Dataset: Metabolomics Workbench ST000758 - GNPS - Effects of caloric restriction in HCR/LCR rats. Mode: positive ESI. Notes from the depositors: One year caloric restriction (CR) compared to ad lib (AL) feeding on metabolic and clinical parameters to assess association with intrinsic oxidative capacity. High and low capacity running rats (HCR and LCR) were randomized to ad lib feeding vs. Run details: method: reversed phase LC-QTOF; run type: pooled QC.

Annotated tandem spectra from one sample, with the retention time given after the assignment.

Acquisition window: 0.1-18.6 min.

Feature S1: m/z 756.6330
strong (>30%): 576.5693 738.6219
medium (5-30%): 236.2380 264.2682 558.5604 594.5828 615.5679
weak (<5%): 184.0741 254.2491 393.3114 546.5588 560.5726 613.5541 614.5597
Ion C44H86NO8+, likely [M+H]+ of C44H85NO8; structure open. Elutes at 7.43 min.
Assigned peaks: m/z 738.6219 C44H84NO7+ | m/z 594.5828 C38H76NO3+ | m/z 576.5693 C38H74NO2+ | m/z 558.5604 C38H72NO+ | m/z 264.2682 C18H34N+ | m/z 236.2380 C16H30N+

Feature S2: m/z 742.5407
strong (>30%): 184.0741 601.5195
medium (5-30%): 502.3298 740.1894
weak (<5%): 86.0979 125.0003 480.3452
Ion formula C41H77NO8P+; adduct and structure open. Elutes at 6.58 min.
Assigned peaks: m/z 601.5195 C39H69O4+ | m/z 502.3298 C26H49NO6P+ | m/z 480.3452 C24H51NO6P+ | m/z 184.0741 C5H15NO4P+

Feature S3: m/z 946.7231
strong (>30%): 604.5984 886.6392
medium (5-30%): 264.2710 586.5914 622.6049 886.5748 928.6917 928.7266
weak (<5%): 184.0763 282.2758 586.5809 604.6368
Ion formula C52H100NO13+; adduct and structure open. Likely class: Sphingolipids. Elutes at 7.69 min.
Assigned peaks: m/z 928.6917 C52H96O13+• | m/z 886.6392 C49H90O13+• | m/z 604.6368 C41H82NO+ | m/z 586.5914 C40H76NO+

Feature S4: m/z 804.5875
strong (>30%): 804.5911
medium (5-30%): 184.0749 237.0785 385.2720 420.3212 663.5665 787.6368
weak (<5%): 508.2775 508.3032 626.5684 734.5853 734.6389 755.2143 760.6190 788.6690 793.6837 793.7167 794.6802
Ion formula C47H83NO7P+; adduct and structure open. Likely class: Glycerophospholipids. Elutes at 7.76 min.
Assigned peaks: m/z 804.5911 precursor | m/z 734.5853 C44H81NO5P+ | m/z 237.0785 C15H11NO2+•

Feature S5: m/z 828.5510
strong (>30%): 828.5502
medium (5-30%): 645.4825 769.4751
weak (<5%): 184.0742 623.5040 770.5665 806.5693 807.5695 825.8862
Ion C46H80NNaO8P+, likely [M+Na]+ of C46H80NO8P; structure open. Elutes at 6.16 min.
Assigned peaks: m/z 828.5502 precursor | m/z 769.4751 C43H71NaO8P+

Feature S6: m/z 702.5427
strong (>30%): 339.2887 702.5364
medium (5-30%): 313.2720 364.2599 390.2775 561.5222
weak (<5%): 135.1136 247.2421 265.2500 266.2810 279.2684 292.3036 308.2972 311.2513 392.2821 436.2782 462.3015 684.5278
C39H76NO7P, [M+H]+: PE O-34:2 or an isomer (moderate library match). Only the total of carbons and double bonds is known. Elutes at 7.21 min.
Assigned peaks: m/z 702.5364 precursor | m/z 390.2775 C20H41NO4P+ | m/z 364.2599 C18H39NO4P+ | m/z 339.2887 C21H39O3+ | m/z 247.2421 C18H31+

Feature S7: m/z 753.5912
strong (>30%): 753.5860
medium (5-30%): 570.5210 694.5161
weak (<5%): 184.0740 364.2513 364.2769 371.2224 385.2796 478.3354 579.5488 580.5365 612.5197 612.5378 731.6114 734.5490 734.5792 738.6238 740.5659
[M+Na]+ of SM 36:1;O2, C41H83N2O6P. Elutes at 6.61 min.
Assigned peaks: m/z 753.5860 precursor | m/z 694.5161 C38H74NNaO6P+

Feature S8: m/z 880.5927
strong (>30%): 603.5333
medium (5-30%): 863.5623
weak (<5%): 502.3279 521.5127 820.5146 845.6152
Fragments are those of a phosphatidylinositol. Mass fits PI 36:2, C45H83O13P, as [M+NH4]+. Sum composition; the individual chains are not resolved. Elutes at 5.95 min.
Assigned peaks: m/z 863.5623 C45H84O13P+ | m/z 603.5333 C39H71O4+

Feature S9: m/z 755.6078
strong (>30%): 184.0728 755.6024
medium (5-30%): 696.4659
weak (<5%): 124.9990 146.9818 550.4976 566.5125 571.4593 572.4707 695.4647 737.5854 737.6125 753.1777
Ion C43H84N2O6P+, likely [M+H]+ of C43H83N2O6P; structure open. Elutes at 6.11 min.
Assigned peaks: m/z 755.6024 precursor | m/z 550.4976 C31H69NO4P+ | m/z 184.0728 C5H15NO4P+

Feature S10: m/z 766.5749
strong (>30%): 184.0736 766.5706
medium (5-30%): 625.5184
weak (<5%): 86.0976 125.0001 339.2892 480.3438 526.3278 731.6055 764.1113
ether phosphatidylcholine; PC O-36:5; C44H80NO7P; [M+H]+. Sum composition; the individual chains are not resolved. Elutes at 6.52 min.
Assigned peaks: m/z 766.5706 precursor | m/z 526.3278 C28H49NO6P+ | m/z 480.3438 C24H51NO6P+ | m/z 339.2892 C21H39O3+ | m/z 184.0736 C5H15NO4P+ | m/z 125.0001 C2H6O4P+

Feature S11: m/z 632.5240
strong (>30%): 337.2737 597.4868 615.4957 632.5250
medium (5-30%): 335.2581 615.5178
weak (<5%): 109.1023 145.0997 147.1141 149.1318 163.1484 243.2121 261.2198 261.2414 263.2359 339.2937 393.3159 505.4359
DG 18:2_18:3, C39H66O5, [M+NH4]+; diacylglycerol by its class-specific fragments. Chain lengths come from the fragments; sn-positions and double-bond positions are open. Elutes at 7.03 min.
Assigned peaks: m/z 632.5250 precursor | m/z 615.4957 C39H67O5+ | m/z 597.4868 C39H65O4+ | m/z 337.2737 C21H37O3+ | m/z 335.2581 C21H35O3+

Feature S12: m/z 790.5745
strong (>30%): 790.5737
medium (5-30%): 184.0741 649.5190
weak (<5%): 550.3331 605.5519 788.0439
ether phosphatidylcholine; PC O-38:7; C46H80NO7P; [M+H]+. Elutes at 6.45 min.
Assigned peaks: m/z 790.5737 precursor | m/z 605.5519 C39H73O4+ | m/z 550.3331 C30H49NO6P+ | m/z 184.0741 C5H15NO4P+

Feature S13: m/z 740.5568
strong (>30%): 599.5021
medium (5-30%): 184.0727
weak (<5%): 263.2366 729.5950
Ion formula C42H79NO7P+; adduct and structure open. Elutes at 6.03 min.
Assigned peaks: m/z 599.5021 C39H67O4+ | m/z 184.0727 C5H15NO4P+

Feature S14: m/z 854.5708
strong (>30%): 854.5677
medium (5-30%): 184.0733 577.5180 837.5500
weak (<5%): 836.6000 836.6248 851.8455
The ion is best explained as C43H85NO13P+. Elutes at 5.74 min.
Assigned peaks: m/z 854.5677 precursor | m/z 837.5500 C43H82O13P+ | m/z 577.5180 C37H69O4+ | m/z 184.0733 C5H15NO4P+

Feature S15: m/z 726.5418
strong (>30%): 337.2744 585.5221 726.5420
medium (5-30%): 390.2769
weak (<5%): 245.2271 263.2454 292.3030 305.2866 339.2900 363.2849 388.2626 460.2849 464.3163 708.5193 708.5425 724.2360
[M+H]+ of PE O-36:4, C41H76NO7P. Elutes at 6.86 min.
Assigned peaks: m/z 726.5420 precursor | m/z 585.5221 C39H69O3+ | m/z 464.3163 C23H47NO6P+ | m/z 460.2849 C23H43NO6P+ | m/z 390.2769 C20H41NO4P+ | m/z 339.2900 C21H39O3+ | m/z 337.2744 C21H37O3+

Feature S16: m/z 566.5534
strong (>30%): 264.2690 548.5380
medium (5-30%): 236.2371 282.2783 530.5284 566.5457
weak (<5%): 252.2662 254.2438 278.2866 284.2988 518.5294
Ion C36H72NO3+, likely [M+H]+ of C36H71NO3; structure open. Elutes at 7.49 min.
Assigned peaks: m/z 566.5457 precursor | m/z 548.5380 C36H70NO2+ | m/z 530.5284 C36H68NO+ | m/z 518.5294 C35H68NO+ | m/z 282.2783 C18H36NO+ | m/z 264.2690 C18H34N+ | m/z 236.2371 C16H30N+

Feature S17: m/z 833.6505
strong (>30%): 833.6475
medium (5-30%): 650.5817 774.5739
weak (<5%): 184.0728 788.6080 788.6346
[M+Na]+ of SM 42:3;O2, C47H91N2O6P. Elutes at 7.35 min.
Assigned peaks: m/z 833.6475 precursor | m/z 774.5739 C44H82NNaO6P+

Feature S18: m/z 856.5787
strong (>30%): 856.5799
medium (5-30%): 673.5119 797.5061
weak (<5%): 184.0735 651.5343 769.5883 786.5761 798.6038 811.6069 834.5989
Ion C48H84NNaO8P+, likely [M+Na]+ of C48H84NO8P; structure open. Likely class: Glycerophospholipids. Elutes at 6.80 min.
Assigned peaks: m/z 856.5799 precursor | m/z 797.5061 C45H75NaO8P+

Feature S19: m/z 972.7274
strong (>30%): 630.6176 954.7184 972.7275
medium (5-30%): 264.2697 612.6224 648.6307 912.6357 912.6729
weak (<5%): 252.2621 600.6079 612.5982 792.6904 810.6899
Level 3: C54H101NO13 | [M+H]+ | Hex2Cer 18:1;O2/24:1 or isomer. Double-bond positions are not determined. Elutes at 7.69 min.
Assigned peaks: m/z 972.7275 precursor | m/z 648.6307 C42H82NO3+ | m/z 600.6079 C41H78NO+ | m/z 264.2697 C18H34N+

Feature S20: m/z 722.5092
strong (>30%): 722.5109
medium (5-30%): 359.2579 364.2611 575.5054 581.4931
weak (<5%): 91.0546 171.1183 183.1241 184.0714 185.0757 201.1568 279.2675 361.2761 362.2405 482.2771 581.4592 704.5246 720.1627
Ion formula C41H73NO7P+; adduct and structure open. Likely class: Glycerophospholipids. Elutes at 6.40 min.
Assigned peaks: m/z 722.5109 precursor | m/z 581.4931 C39H65O3+ | m/z 581.4592 C38H61O4+ | m/z 575.5054 C37H67O4+ | m/z 364.2611 C18H39NO4P+ | m/z 361.2761 C23H37O3+ | m/z 359.2579 C23H35O3+ | m/z 279.2675 C19H35O+

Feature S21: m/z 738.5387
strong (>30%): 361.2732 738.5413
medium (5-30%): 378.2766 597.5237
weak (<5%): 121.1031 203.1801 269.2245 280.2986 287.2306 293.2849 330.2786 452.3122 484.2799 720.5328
Ion C42H77NO7P+, likely [M+H]+ of C42H76NO7P; structure open. Elutes at 6.96 min.
Assigned peaks: m/z 738.5413 precursor | m/z 720.5328 C42H75NO6P+ | m/z 597.5237 C40H69O3+ | m/z 484.2799 C25H43NO6P+ | m/z 452.3122 C22H47NO6P+ | m/z 378.2766 C19H41NO4P+ | m/z 361.2732 C23H37O3+ | m/z 293.2849 C20H37O+ | m/z 280.2986 C19H38N+ | m/z 203.1801 C15H23+

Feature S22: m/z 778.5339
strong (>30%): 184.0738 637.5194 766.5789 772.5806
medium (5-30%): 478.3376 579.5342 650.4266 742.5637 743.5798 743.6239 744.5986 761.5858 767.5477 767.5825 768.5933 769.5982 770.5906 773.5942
Precursor ion composition C44H77NO8P+; no structure assigned. Elutes at 6.61 min.
Assigned peaks: m/z 637.5194 C42H69O4+ | m/z 579.5342 C37H71O4+ | m/z 184.0738 C5H15NO4P+

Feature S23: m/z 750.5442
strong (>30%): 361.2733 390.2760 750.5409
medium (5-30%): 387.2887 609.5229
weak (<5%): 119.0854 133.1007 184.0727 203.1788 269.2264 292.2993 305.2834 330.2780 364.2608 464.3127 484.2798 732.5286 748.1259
Ion C43H77NO7P+, likely [M+H]+ of C43H76NO7P; structure open. Elutes at 6.83 min.
Assigned peaks: m/z 750.5409 precursor | m/z 390.2760 C20H41NO4P+ | m/z 387.2887 C25H39O3+ | m/z 364.2608 C18H39NO4P+ | m/z 361.2733 C23H37O3+ | m/z 203.1788 C15H23+

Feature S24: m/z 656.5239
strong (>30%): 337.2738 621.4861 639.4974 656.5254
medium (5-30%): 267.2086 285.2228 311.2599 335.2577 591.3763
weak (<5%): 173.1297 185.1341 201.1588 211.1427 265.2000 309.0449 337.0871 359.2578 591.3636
Level 3: DG 38:7 | C41H66O5 | [M+NH4]+. Elutes at 6.99 min.
Assigned peaks: m/z 656.5254 precursor | m/z 639.4974 C41H67O5+ | m/z 621.4861 C41H65O4+ | m/z 359.2578 C23H35O3+ | m/z 337.2738 C21H37O3+ | m/z 335.2577 C21H35O3+ | m/z 311.2599 C19H35O3+ | m/z 285.2228 C20H29O+

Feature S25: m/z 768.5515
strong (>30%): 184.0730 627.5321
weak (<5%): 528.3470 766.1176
Ion formula C43H79NO8P+; adduct and structure open. Elutes at 6.86 min.
Assigned peaks: m/z 627.5321 C41H71O4+ | m/z 184.0730 C5H15NO4P+

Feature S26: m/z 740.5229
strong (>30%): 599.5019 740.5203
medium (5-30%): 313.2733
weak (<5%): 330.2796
Ion formula C41H75NO8P+; adduct and structure open. Elutes at 6.40 min.
Assigned peaks: m/z 740.5203 precursor | m/z 599.5019 C39H67O4+ | m/z 313.2733 C19H37O3+

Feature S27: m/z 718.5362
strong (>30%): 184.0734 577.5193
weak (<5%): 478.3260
Ion formula C39H77NO8P+; adduct and structure open. Elutes at 6.86 min.
Assigned peaks: m/z 577.5193 C37H69O4+ | m/z 184.0734 C5H15NO4P+

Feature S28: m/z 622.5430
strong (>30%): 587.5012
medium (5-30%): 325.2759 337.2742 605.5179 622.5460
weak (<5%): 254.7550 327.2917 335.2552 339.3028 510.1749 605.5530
Best ion formula, uncertain: C38H72NO5+. Elutes at 7.54 min.
Assigned peaks: m/z 622.5460 precursor | m/z 605.5179 C38H69O5+ | m/z 587.5012 C38H67O4+ | m/z 337.2742 C21H37O3+ | m/z 325.2759 C20H37O3+
